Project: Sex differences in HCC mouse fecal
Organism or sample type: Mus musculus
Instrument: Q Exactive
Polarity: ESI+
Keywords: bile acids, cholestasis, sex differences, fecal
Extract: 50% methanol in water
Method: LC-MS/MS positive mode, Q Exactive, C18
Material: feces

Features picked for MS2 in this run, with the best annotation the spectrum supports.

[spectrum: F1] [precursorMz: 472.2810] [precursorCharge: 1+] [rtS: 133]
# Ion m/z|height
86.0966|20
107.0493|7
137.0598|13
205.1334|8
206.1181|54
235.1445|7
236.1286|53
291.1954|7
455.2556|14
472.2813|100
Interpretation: Ion formula probably C26H38N3O5+.
Peak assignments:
m/z 86.0966 C5H12N+
m/z 107.0493 C7H7O+
m/z 137.0598 C8H9O2+
m/z 205.1334 C12H17N2O+
m/z 206.1181 C12H16NO2+
m/z 235.1445 C13H19N2O2+
m/z 236.1286 C13H18NO3+
m/z 291.1954 C18H27O3+
m/z 455.2556 C26H35N2O5+ loss of NH3
m/z 472.2813 C26H38N3O5+ precursor

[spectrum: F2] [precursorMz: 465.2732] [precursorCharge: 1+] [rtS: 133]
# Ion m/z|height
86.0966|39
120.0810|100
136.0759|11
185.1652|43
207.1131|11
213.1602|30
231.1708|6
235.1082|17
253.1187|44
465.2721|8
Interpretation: Likely formula C23H36N4O6 ([M+H]+, ion C23H37N4O6+). Class: Polypeptides.
Peak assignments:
m/z 86.0966 C5H12N+
m/z 120.0810 C8H10N+
m/z 136.0759 C8H10NO+
m/z 185.1652 C10H21N2O+
m/z 207.1131 C11H15N2O2+
m/z 213.1602 C11H21N2O2+
m/z 231.1708 C11H23N2O3+
m/z 235.1082 C12H15N2O3+
m/z 253.1187 C12H17N2O4+
m/z 465.2721 C23H37N4O6+ precursor
Structure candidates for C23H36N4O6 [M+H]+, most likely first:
CC(C)CC(NC(=O)C(N)C(C)C)C(=O)NC(Cc1ccccc1)C(=O)NC(CO)C(=O)O (in silico) 0.13
CCC(C)C(NC(=O)C(N)C(C)C)C(=O)NC(Cc1ccccc1)C(=O)NC(CO)C(=O)O (in silico) 0.05
none of these 0.82

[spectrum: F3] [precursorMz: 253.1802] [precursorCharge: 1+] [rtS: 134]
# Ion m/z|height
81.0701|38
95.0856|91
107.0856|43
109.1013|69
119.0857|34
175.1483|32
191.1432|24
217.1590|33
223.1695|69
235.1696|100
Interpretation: Likely formula C15H24O3 ([M+H]+, ion C15H25O3+).
Peak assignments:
m/z 81.0701 C6H9+
m/z 95.0856 C7H11+
m/z 107.0856 C8H11+
m/z 109.1013 C8H13+
m/z 119.0857 C9H11+
m/z 175.1483 C13H19+ loss of C2H6O3
m/z 191.1432 C13H19O+ loss of C2H6O2
m/z 217.1590 C15H21O+ loss of 2 H2O
m/z 223.1695 C14H23O2+ loss of CH2O
m/z 235.1696 C15H23O2+ loss of H2O
